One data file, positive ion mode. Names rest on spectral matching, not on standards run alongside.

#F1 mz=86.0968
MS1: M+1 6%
+ below 15% at m/z 53.0027, 69.0703 [C5H9+ (loss of NH3)].
+++ above 50% of base peak at m/z 86.0968 [C5H12N+ (precursor)].
Result: The ion is C5H12N+. Eluted at 2.3 min. CE 57.

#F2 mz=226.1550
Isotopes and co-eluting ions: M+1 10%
+ below 15% at m/z 67.0548 [C5H7+ (loss of C6H13N3O2)], 98.0605 [C5H8NO+ (loss of C6H12N2O)], 153.0659 [C7H9N2O2+ (loss of C4H11N)], 154.0739 [C7H10N2O2+•], 181.1335 [C10H17N2O+ (loss of CH3NO)].
++ 15-50% at m/z 84.0813 [C5H10N+ (loss of C6H10N2O2)], 125.0712 [C6H9N2O+ (loss of C5H11NO)].
+++ above 50% of base peak at m/z 70.0657 [C4H8N+ (loss of C7H12N2O2)], 209.1286 [C11H17N2O2+ (loss of NH3)], 226.1551 [C11H20N3O2+ (precursor)].
Result: C11H20N3O2+; most likely C11H19N3O2 as [M+H]+. No structure assigned. Eluted at 2.3 min. CE 57.
Structure candidates for C11H19N3O2 [M+H]+, most likely first: NCCCCC1NC(=O)C2CCCN2C1=O 0.30; something else 0.70

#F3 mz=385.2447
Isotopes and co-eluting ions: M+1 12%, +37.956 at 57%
+ below 15% at m/z 86.0969 [C5H12N+], 127.0867 [C6H11N2O+], 155.0812 [C7H11N2O2+], 169.1338, 268.1661, 272.1601, 286.1767, 385.2439 [C18H33N4O5+ (precursor)].
+++ above 50% of base peak at m/z 70.0656 [C4H8N+], 215.1391 [C10H19N2O3+ (loss of C8H14N2O2)].
Result: C18H33N4O5+; most likely C18H32N4O5 as [M+H]+. No structure assigned. Eluted at 2.3 min. CE 57.
Structure candidates for C18H32N4O5 [M+H]+, most likely first: CC(C)CC(N)C(=O)NCC(=O)N1CCCC1C(=O)NC(C(=O)O)C(C)C (in silico) 0.11; CCC(C)C(N)C(=O)NCC(=O)N1CCCC1C(=O)NC(C(=O)O)C(C)C (in silico) 0.09; something else 0.80

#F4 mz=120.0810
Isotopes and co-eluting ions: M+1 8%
+ below 15% at m/z 53.0392 [C4H5+ (loss of C4H5N)], 74.0606, 77.0390 [C6H5+ (loss of C2H5N)], 91.0546 [C7H7+ (loss of CH3N)], 93.0703 [C7H9+ (loss of HCN)], 95.0496, 102.0467, 105.0450.
+++ above 50% of base peak at m/z 103.0546 [C8H7+ (loss of NH3)], 120.0810 [C8H10N+ (precursor)].
Result: The ion is C8H10N+. May be an in-source fragment. Eluted at 2.3 min. CE 57.

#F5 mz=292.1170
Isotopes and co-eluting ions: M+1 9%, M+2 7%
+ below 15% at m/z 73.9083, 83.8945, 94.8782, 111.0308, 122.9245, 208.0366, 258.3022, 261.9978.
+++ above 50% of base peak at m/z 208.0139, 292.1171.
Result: Unassigned. Eluted at 2.3 min. CE 57.

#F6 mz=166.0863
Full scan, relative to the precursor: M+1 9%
+ below 15% at m/z 53.0392 [C4H5+ (loss of C5H7NO2)], 79.0547 [C6H7+ (loss of C3H5NO2)], 91.0547 [C7H7+ (loss of C2H5NO2)], 93.0704 [C7H9+ (loss of C2H3NO2)], 95.0496 [C6H7O+ (loss of C3H5NO)], 105.0449, 131.0495, 166.0861 [C9H12NO2+ (precursor)].
++ 15-50% at m/z 103.0546 [C8H7+ (loss of CH5NO2)].
+++ above 50% of base peak at m/z 120.0810 [C8H10N+ (loss of CH2O2)].
Result: C9H11NO2, seen as [M+H]+. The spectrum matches Phenylalanine, NC(Cc1ccccc1)C(=O)O (MSI level 2). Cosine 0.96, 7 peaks. Eluted at 2.3 min. CE 57.

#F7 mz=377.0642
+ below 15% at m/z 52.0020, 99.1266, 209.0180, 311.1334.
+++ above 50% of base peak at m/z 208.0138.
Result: No confident match or formula. Eluted at 2.3 min. CE 57.

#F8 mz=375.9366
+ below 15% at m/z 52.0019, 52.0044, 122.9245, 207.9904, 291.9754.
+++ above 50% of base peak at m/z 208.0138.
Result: No annotation. Eluted at 2.3 min. CE 57.

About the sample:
Acquired on: Thermo Q Exactive HF hybrid Orbitrap
Sample: material: bacterial growth medium; medium: Brain Heart Infusion; treatment: Betaxololhydrochloride; dose: 20 µM; run type: medium control
Title: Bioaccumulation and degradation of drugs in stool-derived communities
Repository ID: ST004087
